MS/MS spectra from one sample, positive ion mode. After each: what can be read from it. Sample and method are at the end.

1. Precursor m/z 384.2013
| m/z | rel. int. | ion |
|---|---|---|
| 99.0446 | 138 | C5H7O2+ |
| 103.0395 | 207 | C4H7O3+ |
| 107.0858 | 139 | C8H11+ |
| 109.0650 | 132 | C7H9O+ |
| 117.0549 | 958 | C5H9O3+ |
| 123.0805 | 147 | C8H11O+ |
| 131.0704 | 384 | C6H11O3+ |
| 141.0910 | 545 | C8H13O2+ |
| 151.0755 | 137 | C9H11O2+ |
| 157.0863 | 191 | C8H13O3+ |
| 159.1172 | 136 | C12H15+ |
| 199.1117 | 159 | C14H15O+ |
| 215.1064 | 168 |  |
| 217.1228 | 124 | C14H17O2+ |
| 229.1232 | 157 |  |
| 243.1021 | 138 |  |
| 243.1380 | 190 | C16H19O2+ |
| 257.1174 | 164 | C16H17O3+ |
| 257.1534 | 263 | C17H21O2+ |
| 259.1328 | 147 | C16H19O3+ |
| 271.1330 | 174 | C17H19O3+ |
| 275.1282 | 174 | C16H19O4+ |
| 285.1486 | 315 | C18H21O3+ (loss of CH9NO4) |
| 289.1436 | 242 | C17H21O4+ (loss of C2H9NO3) |
| 303.1230 | 248 | C17H19O5+ (loss of C2H11NO2) |
| 303.1591 | 488 | C18H23O4+ (loss of CH7NO3) |
| 313.1435 | 220 | C19H21O4+ (loss of H9NO3) |
| 321.1332 | 348 | C17H21O6+ (loss of C2H9NO) |
| 321.1703 | 261 | C18H25O5+ (loss of CH5NO2) |
| 331.1172 | 161 |  |
| 331.1542 | 618 | C19H23O5+ (loss of 2 H2O + NH3) |
| 331.1909 | 166 |  |
| 349.1273 | 498 |  |
| 349.1649 | 999 | C19H25O6+ (loss of H2O + NH3) |
| 367.1380 | 442 |  |
| 367.1761 | 417 | C19H27O7+ (loss of NH3) |
Result: Ion C19H30NO7+, likely [M+NH4]+ of C19H26O7; structure open. Estimated probability 0.97. Retention 327 s.

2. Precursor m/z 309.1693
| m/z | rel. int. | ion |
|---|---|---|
| 83.0497 | 223 | C5H7O+ |
| 93.0703 | 179 | C7H9+ |
| 95.0860 | 281 | C7H11+ |
| 97.0653 | 278 | C6H9O+ |
| 107.0859 | 193 | C8H11+ |
| 109.0652 | 182 | C7H9O+ |
| 111.0443 | 375 | C6H7O2+ |
| 113.0963 | 211 | C7H13O+ |
| 119.0857 | 270 | C9H11+ |
| 123.0807 | 191 | C8H11O+ |
| 133.1012 | 232 |  |
| 137.0961 | 375 | C9H13O+ |
| 139.0390 | 420 | C7H7O3+ |
| 145.1011 | 186 | C11H13+ |
| 151.0754 | 188 | C9H11O2+ |
| 155.1066 | 402 | C9H15O2+ |
| 157.1014 | 204 | C12H13+ |
| 159.1169 | 184 | C12H15+ |
| 161.0962 | 233 | C11H13O+ |
| 171.1168 | 226 | C13H15+ |
| 175.1115 | 202 | C12H15O+ |
| 189.0908 | 220 | C12H13O2+ |
| 189.1272 | 244 | C13H17O+ |
| 203.1063 | 262 | C13H15O2+ |
| 205.1221 | 191 | C13H17O2+ |
| 213.1275 | 190 | C15H17O+ (loss of C2H8O4) |
| 217.1217 | 212 | C14H17O2+ (loss of C3H8O3) |
| 231.1015 | 235 | C14H15O3+ (loss of C3H10O2) |
| 231.1378 | 347 | C15H19O2+ (loss of C2H6O3) |
| 245.1171 | 214 | C15H17O3+ (loss of C2H8O2) |
| 245.1537 | 253 | C16H21O2+ (loss of CH2O2 + H2O) |
| 263.1267 | 205 |  |
| 273.1488 | 382 | C17H21O3+ (loss of 2 H2O) |
| 291.1232 | 339 |  |
| 291.1595 | 783 | C17H23O4+ (loss of H2O) |
| 309.1692 | 999 | precursor |
Result: The ion is C17H25O5+. Estimated probability 0.99. Retention 355 s.

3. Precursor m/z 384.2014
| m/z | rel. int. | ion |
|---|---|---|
| 101.0603 | 95 | C5H9O2+ |
| 107.0859 | 109 | C8H11+ |
| 109.0652 | 111 | C7H9O+ |
| 117.0549 | 613 | C5H9O3+ |
| 117.0913 | 108 | C6H13O2+ |
| 131.0704 | 999 | C6H11O3+ |
| 133.1011 | 91 |  |
| 135.0803 | 95 | C9H11O+ |
| 173.0962 | 96 | C12H13O+ |
| 187.1116 | 101 | C13H15O+ |
| 215.1070 | 98 |  |
| 229.1220 | 129 |  |
| 243.1379 | 157 | C16H19O2+ |
| 257.1174 | 95 | C16H17O3+ |
| 257.1538 | 160 | C17H21O2+ |
| 261.1476 | 97 |  |
| 271.1329 | 179 | C17H19O3+ |
| 275.1624 | 104 |  |
| 285.1485 | 235 | C18H21O3+ (loss of CH9NO4) |
| 289.1432 | 200 | C17H21O4+ (loss of C2H9NO3) |
| 299.1281 | 90 | C18H19O4+ (loss of CH11NO3) |
| 303.1227 | 116 | C17H19O5+ (loss of C2H11NO2) |
| 303.1590 | 446 | C18H23O4+ (loss of CH7NO3) |
| 307.1540 | 115 | C17H23O5+ (loss of C2H7NO2) |
| 313.1430 | 146 | C19H21O4+ (loss of H9NO3) |
| 317.1384 | 132 | C18H21O5+ (loss of CH9NO2) |
| 321.1328 | 171 | C17H21O6+ (loss of C2H9NO) |
| 321.1697 | 303 | C18H25O5+ (loss of CH5NO2) |
| 331.1537 | 442 | C19H23O5+ (loss of 2 H2O + NH3) |
| 331.1908 | 211 |  |
| 335.1494 | 127 | C18H23O6+ (loss of CH7NO) |
| 349.1270 | 240 |  |
| 349.1644 | 632 | C19H25O6+ (loss of H2O + NH3) |
| 349.2017 | 135 |  |
| 367.1373 | 187 |  |
| 367.1752 | 341 | C19H27O7+ (loss of NH3) |
Result: Ion C19H30NO7+, likely [M+NH4]+ of C19H26O7; structure open. Estimated probability 0.97. Retention 360 s.

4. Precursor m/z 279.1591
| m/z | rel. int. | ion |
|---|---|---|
| 87.0445 | 180 | C4H7O2+ |
| 93.0704 | 88 | C7H9+ |
| 105.0702 | 98 | C8H9+ |
| 107.0858 | 110 | C8H11+ |
| 119.0858 | 120 | C9H11+ |
| 131.0857 | 112 | C10H11+ |
| 133.1012 | 111 |  |
| 135.0805 | 137 | C9H11O+ |
| 145.0859 | 964 | C7H13O3+ |
| 145.1010 | 140 | C11H13+ |
| 149.0960 | 121 | C10H13O+ |
| 157.1013 | 90 | C12H13+ |
| 159.0804 | 125 | C11H11O+ |
| 159.1169 | 159 | C12H15+ |
| 161.0961 | 106 | C11H13O+ |
| 173.0961 | 176 | C12H13O+ |
| 173.1325 | 154 | C13H17+ |
| 177.0908 | 137 | C11H13O2+ |
| 185.0811 | 123 | C9H13O4+ (loss of C7H10) |
| 187.1118 | 152 | C13H15O+ (loss of C3H8O3) |
| 191.1064 | 151 | C12H15O2+ (loss of C4H8O2) |
| 201.0906 | 165 | C13H13O2+ (loss of C3H10O2) |
| 201.1275 | 166 | C14H17O+ (loss of C2H6O3) |
| 203.1061 | 97 | C13H15O2+ (loss of C3H8O2) |
| 205.1218 | 131 | C13H17O2+ (loss of C3H6O2) |
| 215.1072 | 150 | C14H15O2+ (loss of C2H8O2) |
| 215.1427 | 158 | C15H19O+ (loss of CH2O2 + H2O) |
| 219.0578 | 88 |  |
| 219.1021 | 182 | C13H15O3+ (loss of C3H8O) |
| 219.1376 | 999 | C14H19O2+ (loss of C2H4O2) |
| 233.1166 | 201 | C14H17O3+ (loss of C2H6O) |
| 233.1531 | 164 | C15H21O2+ (loss of CH2O2) |
| 243.1377 | 174 | C16H19O2+ (loss of 2 H2O) |
| 261.1127 | 220 |  |
| 261.1490 | 450 | C16H21O3+ (loss of H2O) |
| 279.1591 | 855 | precursor |
Result: The ion is C16H23O4+. Estimated probability 1.00. Retention 357 s.

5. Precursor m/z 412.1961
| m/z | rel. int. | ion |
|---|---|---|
| 107.0858 | 134 | C8H11+ |
| 109.0651 | 137 | C7H9O+ |
| 123.0809 | 134 | C8H11O+ |
| 135.0804 | 124 | C9H11O+ |
| 142.0975 | 161 |  |
| 145.1014 | 123 | C11H13+ |
| 151.0757 | 119 | C9H11O2+ |
| 161.0963 | 127 | C11H13O+ |
| 187.1120 | 142 | C13H15O+ |
| 217.1217 | 120 | C14H17O2+ |
| 229.1228 | 153 | C15H17O2+ |
| 243.1378 | 165 | C16H19O2+ |
| 245.1166 | 128 | C15H17O3+ |
| 257.1177 | 123 |  |
| 267.1382 | 122 | C18H19O2+ |
| 271.1332 | 201 | C17H19O3+ |
| 285.1489 | 231 | C18H21O3+ |
| 289.1442 | 186 | C17H21O4+ |
| 299.1286 | 184 | C18H19O4+ |
| 303.1595 | 173 | C18H23O4+ |
| 313.1436 | 319 | C19H21O4+ (loss of CH9NO4) |
| 317.1390 | 238 | C18H21O5+ (loss of C2H9NO3) |
| 331.1545 | 577 | C19H23O5+ (loss of CH7NO3) |
| 335.1498 | 150 | C18H23O6+ (loss of C2H7NO2) |
| 341.1385 | 206 | C20H21O5+ (loss of H9NO3) |
| 345.1339 | 152 | C19H21O6+ (loss of CH9NO2) |
| 349.1273 | 174 |  |
| 349.1651 | 407 | C19H25O6+ (loss of CH5NO2) |
| 359.1489 | 572 | C20H23O6+ (loss of 2 H2O + NH3) |
| 359.1863 | 215 |  |
| 363.1449 | 140 | C19H23O7+ (loss of CH7NO) |
| 377.1214 | 162 |  |
| 377.1599 | 999 | C20H25O7+ (loss of H2O + NH3) |
| 377.1977 | 153 |  |
| 395.1303 | 154 |  |
| 395.1718 | 632 |  |
Result: Ion C20H30NO8+, likely [M+NH4]+ of C20H26O8; structure open. Estimated probability 0.95. Retention 331 s.

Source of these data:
Source given for the study: environmental samples
Mass spectrometer: Q Exactive
Preparation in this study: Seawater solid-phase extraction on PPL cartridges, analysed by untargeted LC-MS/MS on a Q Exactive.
This injection: material: coastal sea water DOM; extract: PPL solid-phase extraction
Project: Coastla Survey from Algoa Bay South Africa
